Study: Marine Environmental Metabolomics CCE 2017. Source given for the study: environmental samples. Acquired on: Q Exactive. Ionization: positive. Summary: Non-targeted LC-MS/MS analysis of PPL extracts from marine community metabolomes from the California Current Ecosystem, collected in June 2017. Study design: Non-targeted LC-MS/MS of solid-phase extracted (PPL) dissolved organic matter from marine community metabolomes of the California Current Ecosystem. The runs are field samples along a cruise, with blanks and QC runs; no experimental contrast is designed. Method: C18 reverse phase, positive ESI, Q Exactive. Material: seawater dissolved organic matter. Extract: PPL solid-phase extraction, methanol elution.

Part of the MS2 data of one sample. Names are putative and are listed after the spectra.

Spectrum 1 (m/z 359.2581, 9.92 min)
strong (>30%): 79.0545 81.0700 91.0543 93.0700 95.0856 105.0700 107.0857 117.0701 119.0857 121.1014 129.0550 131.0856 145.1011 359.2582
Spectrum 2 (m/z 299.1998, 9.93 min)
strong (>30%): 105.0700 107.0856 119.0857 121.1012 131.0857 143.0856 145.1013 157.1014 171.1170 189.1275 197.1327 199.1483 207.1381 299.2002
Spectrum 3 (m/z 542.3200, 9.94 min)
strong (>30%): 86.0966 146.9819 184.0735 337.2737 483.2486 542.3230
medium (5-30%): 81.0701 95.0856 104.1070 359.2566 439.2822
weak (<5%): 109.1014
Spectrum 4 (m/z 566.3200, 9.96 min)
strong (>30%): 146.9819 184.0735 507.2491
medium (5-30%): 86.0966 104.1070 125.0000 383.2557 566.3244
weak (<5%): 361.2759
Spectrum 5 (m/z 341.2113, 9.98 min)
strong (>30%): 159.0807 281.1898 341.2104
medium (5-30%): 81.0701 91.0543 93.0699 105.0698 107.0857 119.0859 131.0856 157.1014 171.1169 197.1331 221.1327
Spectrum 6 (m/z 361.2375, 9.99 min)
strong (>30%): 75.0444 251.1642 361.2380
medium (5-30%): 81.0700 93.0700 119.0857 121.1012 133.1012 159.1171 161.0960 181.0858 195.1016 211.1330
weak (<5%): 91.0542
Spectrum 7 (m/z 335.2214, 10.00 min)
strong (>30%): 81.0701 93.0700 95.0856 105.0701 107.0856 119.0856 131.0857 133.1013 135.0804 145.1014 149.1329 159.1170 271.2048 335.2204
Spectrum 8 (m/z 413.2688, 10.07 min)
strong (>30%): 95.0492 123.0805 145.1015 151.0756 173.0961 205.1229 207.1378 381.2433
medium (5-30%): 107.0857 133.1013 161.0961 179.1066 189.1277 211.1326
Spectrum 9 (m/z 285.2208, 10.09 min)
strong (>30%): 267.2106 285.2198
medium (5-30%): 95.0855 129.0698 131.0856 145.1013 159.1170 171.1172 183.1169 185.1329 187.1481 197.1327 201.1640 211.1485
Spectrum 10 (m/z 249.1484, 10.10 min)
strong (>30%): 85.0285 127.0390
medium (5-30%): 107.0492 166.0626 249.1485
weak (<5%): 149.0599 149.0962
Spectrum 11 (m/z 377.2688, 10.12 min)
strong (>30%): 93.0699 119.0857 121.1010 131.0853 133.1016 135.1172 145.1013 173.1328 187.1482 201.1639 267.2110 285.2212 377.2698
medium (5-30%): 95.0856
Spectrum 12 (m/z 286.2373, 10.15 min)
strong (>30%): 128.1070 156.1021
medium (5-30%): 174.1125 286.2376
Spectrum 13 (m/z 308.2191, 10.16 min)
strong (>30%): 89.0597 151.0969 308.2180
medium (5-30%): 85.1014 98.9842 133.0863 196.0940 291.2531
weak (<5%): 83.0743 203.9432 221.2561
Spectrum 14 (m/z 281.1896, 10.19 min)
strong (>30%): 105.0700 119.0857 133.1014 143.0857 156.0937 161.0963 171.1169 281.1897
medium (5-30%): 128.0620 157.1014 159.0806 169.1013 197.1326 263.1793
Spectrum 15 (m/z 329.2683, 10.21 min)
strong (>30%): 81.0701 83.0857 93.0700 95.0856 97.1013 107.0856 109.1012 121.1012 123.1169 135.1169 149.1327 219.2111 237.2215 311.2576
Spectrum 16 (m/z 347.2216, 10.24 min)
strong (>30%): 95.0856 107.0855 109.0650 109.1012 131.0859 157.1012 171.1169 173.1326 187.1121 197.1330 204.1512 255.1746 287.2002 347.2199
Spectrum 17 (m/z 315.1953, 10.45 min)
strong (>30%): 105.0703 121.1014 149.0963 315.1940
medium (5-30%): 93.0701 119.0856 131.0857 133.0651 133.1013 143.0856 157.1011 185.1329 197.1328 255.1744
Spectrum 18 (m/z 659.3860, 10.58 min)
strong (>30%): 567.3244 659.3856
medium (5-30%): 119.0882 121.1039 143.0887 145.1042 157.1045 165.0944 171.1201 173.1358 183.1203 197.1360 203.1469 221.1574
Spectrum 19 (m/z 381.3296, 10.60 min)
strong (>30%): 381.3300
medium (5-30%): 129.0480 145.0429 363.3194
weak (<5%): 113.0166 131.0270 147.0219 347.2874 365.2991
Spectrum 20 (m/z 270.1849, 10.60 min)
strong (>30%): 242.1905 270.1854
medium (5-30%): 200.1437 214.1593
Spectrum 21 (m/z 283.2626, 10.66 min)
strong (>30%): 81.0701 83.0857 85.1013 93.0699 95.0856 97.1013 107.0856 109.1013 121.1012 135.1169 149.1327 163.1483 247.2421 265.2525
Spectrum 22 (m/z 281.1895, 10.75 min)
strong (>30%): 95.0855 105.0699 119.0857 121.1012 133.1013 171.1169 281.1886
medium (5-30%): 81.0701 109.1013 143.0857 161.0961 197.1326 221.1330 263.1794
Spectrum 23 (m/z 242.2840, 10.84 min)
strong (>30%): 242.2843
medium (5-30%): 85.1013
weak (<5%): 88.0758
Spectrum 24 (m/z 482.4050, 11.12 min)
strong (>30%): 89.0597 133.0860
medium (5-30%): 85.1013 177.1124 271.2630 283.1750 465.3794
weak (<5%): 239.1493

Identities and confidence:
1 (359.2581): Ion formula C23H35O3+; adduct and structure open. Confidence 1.00.
Fragment ions: 359.2582 C23H35O3+ (precursor); 131.0856 C10H11+; 129.0550 C6H9O3+; 121.1014 C9H13+; 119.0857 C9H11+; 117.0701 C9H9+; 107.0857 C8H11+; 105.0700 C8H9+; 95.0856 C7H11+; 93.0700 C7H9+; 91.0543 C7H7+; 81.0700 C6H9+; 79.0545 C6H7+
2 (299.1998): Ion formula C20H27O2+; adduct and structure open. Confidence 1.00.
Fragment ions: 299.2002 C20H27O2+ (precursor); 207.1381 C13H19O2+; 199.1483 C15H19+; 197.1327 C15H17+; 189.1275 C13H17O+; 171.1170 C13H15+; 143.0856 C11H11+; 131.0857 C10H11+; 121.1012 C9H13+; 119.0857 C9H11+; 107.0856 C8H11+; 105.0700 C8H9+
3 (542.3200): Ion C26H50NNaO7P+, likely [M+Na]+ of C26H50NO7P; structure open. Confidence 0.98.
Fragment ions: 542.3230 C26H50NNaO7P+ (precursor); 483.2486 C23H41NaO7P+; 359.2566 C21H36NaO3+; 337.2737 C21H37O3+; 146.9819 C2H5NaO4P+; 109.1014 C8H13+; 104.1070 C5H14NO+; 95.0856 C7H11+; 86.0966 C5H12N+; 81.0701 C6H9+
4 (566.3200): Ion formula C28H50NNaO7P+; adduct and structure open. Confidence 0.95.
Fragment ions: 566.3244 C28H50NNaO7P+ (precursor); 507.2491 C25H41NaO7P+; 146.9819 C2H5NaO4P+; 104.1070 C5H14NO+; 86.0966 C5H12N+
5 (341.2113): Ion formula C22H29O3+; adduct and structure open.
Fragment ions: 341.2104 C22H29O3+ (precursor); 281.1898 C20H25O+; 221.1327 C17H17+; 197.1331 C15H17+; 171.1169 C13H15+; 159.0807 C11H11O+; 131.0856 C10H11+; 119.0859 C9H11+; 107.0857 C8H11+; 105.0698 C8H9+; 93.0699 C7H9+; 91.0543 C7H7+; 81.0701 C6H9+
6 (361.2375): Ion formula C22H33O4+; adduct and structure open.
Fragment ions: 361.2380 C22H33O4+ (precursor); 251.1642 C15H23O3+; 211.1330 C12H19O3+; 195.1016 C11H15O3+; 181.0858 C10H13O3+; 161.0960 C11H13O+; 159.1171 C12H15+; 133.1012 C10H13+; 121.1012 C9H13+; 119.0857 C9H11+; 93.0700 C7H9+; 91.0542 C7H7+; 81.0700 C6H9+; 75.0444 C3H7O2+
7 (335.2214): Ion C20H31O4+, likely [M+H]+ of C20H30O4; structure open. Confidence 0.84.
Fragment ions: 335.2204 C20H31O4+ (precursor); 271.2048 C19H27O+; 159.1170 C12H15+; 149.1329 C11H17+; 135.0804 C9H11O+; 133.1013 C10H13+; 131.0857 C10H11+; 119.0856 C9H11+; 107.0856 C8H11+; 105.0701 C8H9+; 95.0856 C7H11+; 93.0700 C7H9+; 81.0701 C6H9+
8 (413.2688): Ion formula C26H37O4+; adduct and structure open.
Fragment ions: 381.2433 C25H33O3+; 211.1326 C12H19O3+; 207.1378 C13H19O2+; 205.1229 C13H17O2+; 189.1277 C13H17O+; 179.1066 C11H15O2+; 173.0961 C12H13O+; 161.0961 C11H13O+; 151.0756 C9H11O2+; 133.1013 C10H13+; 123.0805 C8H11O+; 107.0857 C8H11+; 95.0492 C6H7O+
9 (285.2208): Ion formula C20H29O+; adduct and structure open. Confidence 1.00. May be an in-source fragment of 11.
Fragment ions: 285.2198 C20H29O+ (precursor); 267.2106 C20H27+; 211.1485 C16H19+; 201.1640 C15H21+; 197.1327 C15H17+; 187.1481 C14H19+; 185.1329 C14H17+; 183.1169 C14H15+; 171.1172 C13H15+; 159.1170 C12H15+; 131.0856 C10H11+; 129.0698 C10H9+; 95.0855 C7H11+
10 (249.1484): Ion formula C15H21O3+; adduct and structure open.
Fragment ions: 249.1485 C15H21O3+ (precursor); 149.0962 C10H13O+; 149.0599 C9H9O2+; 127.0390 C6H7O3+; 107.0492 C7H7O+; 85.0285 C4H5O2+
11 (377.2688): Ion formula C23H37O4+; adduct and structure open.
Fragment ions: 377.2698 C23H37O4+ (precursor); 285.2212 C20H29O+; 267.2110 C20H27+; 201.1639 C15H21+; 187.1482 C14H19+; 173.1328 C13H17+; 135.1172 C10H15+; 133.1016 C10H13+; 131.0853 C10H11+; 121.1010 C9H13+; 119.0857 C9H11+; 95.0856 C7H11+; 93.0699 C7H9+
12 (286.2373): Ion C16H32NO3+, likely [M+H]+ of C16H31NO3; structure open. Confidence 0.71.
Fragment ions: 286.2376 C16H32NO3+ (precursor); 174.1125 C8H16NO3+; 156.1021 C8H14NO2+; 128.1070 C7H14NO+
13 (308.2191): Ion formula C16H31NNaO3+; adduct and structure open. This ion alone may not settle the call.
Fragment ions: 308.2180 C16H31NNaO3+ (precursor); 196.0940 C8H15NNaO3+; 85.1014 C6H13+
14 (281.1896): Ion formula C20H25O+; adduct and structure open.
Fragment ions: 281.1897 C20H25O+ (precursor); 263.1793 C20H23+; 197.1326 C15H17+; 171.1169 C13H15+; 169.1013 C13H13+; 161.0963 C11H13O+; 159.0806 C11H11O+; 156.0937 C12H12+•; 143.0857 C11H11+; 133.1014 C10H13+; 128.0620 C10H8+•; 119.0857 C9H11+; 105.0700 C8H9+
15 (329.2683): Ion formula C19H37O4+; adduct and structure open.
Fragment ions: 311.2576 C19H35O3+; 237.2215 C16H29O+; 219.2111 C16H27+; 149.1327 C11H17+; 135.1169 C10H15+; 123.1169 C9H15+; 121.1012 C9H13+; 109.1012 C8H13+; 107.0856 C8H11+; 97.1013 C7H13+; 95.0856 C7H11+; 93.0700 C7H9+; 83.0857 C6H11+; 81.0701 C6H9+
16 (347.2216): Ion C21H31O4+, likely [M+H]+ of C21H30O4; structure open. Confidence 0.87.
Fragment ions: 347.2199 C21H31O4+ (precursor); 287.2002 C19H27O2+; 255.1746 C18H23O+; 204.1512 C14H20O+•; 197.1330 C15H17+; 187.1121 C13H15O+; 173.1326 C13H17+; 171.1169 C13H15+; 131.0859 C10H11+; 109.1012 C8H13+; 109.0650 C7H9O+; 107.0855 C8H11+; 95.0856 C7H11+
17 (315.1953): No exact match. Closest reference: FA 20:5;O ([M+H-H2O]+ 301.2162), shifted by +13.9793 (+O -H2). That gives C20H27O3+. The formula is firmer than the structure.
Fragment ions: 315.1940 C20H27O3+ (precursor); 255.1744 C18H23O+; 197.1328 C15H17+; 185.1329 C14H17+; 149.0963 C10H13O+; 143.0856 C11H11+; 133.1013 C10H13+; 133.0651 C9H9O+; 131.0857 C10H11+; 121.1014 C9H13+; 119.0856 C9H11+; 105.0703 C8H9+; 93.0701 C7H9+
18 (659.3860): Unassigned.
19 (381.3296): Unassigned.
20 (270.1849): Ion C18H24NO+, likely [M+H]+ of C18H23NO; structure open. Confidence 0.81.
Fragment ions: 270.1854 C18H24NO+ (precursor); 242.1905 C17H24N+; 214.1593 C15H20N+; 200.1437 C14H18N+
21 (283.2626): Ion formula C18H35O2+; adduct and structure open.
Fragment ions: 265.2525 C18H33O+; 247.2421 C18H31+; 149.1327 C11H17+; 135.1169 C10H15+; 121.1012 C9H13+; 109.1013 C8H13+; 107.0856 C8H11+; 97.1013 C7H13+; 95.0856 C7H11+; 93.0699 C7H9+; 85.1013 C6H13+; 83.0857 C6H11+; 81.0701 C6H9+
22 (281.1895): Ion formula C20H25O+; adduct and structure open. Confidence 1.00.
Fragment ions: 281.1886 C20H25O+ (precursor); 263.1794 C20H23+; 221.1330 C17H17+; 197.1326 C15H17+; 171.1169 C13H15+; 161.0961 C11H13O+; 143.0857 C11H11+; 133.1013 C10H13+; 121.1012 C9H13+; 119.0857 C9H11+; 109.1013 C8H13+; 105.0699 C8H9+; 95.0855 C7H11+; 81.0701 C6H9+
23 (242.2840): Ion formula C16H36N+; adduct and structure open. Likely class: Organonitrogen compounds. Confidence 1.00.
Fragment ions: 242.2843 C16H36N+ (precursor); 85.1013 C6H13+
24 (482.4050): Ion C25H56NO7+, likely [M+NH4]+ of C25H52O7; structure open. Likely class: Organooxygen compounds.
Structure candidates for C25H52O7 [M+NH4]+, most likely first: 0.30 CCCCCCCCCCCCCOCCOCCOCCOCCOCCOCCO; 0.09 CC(C)CCCCCCCCCCOCCOCCOCCOCCOCCOCCO; 0.61 not listed
Fragment ions: 465.3794 C25H53O7+; 283.1750 C12H27O7+; 239.1493 C10H23O6+; 85.1013 C6H13+
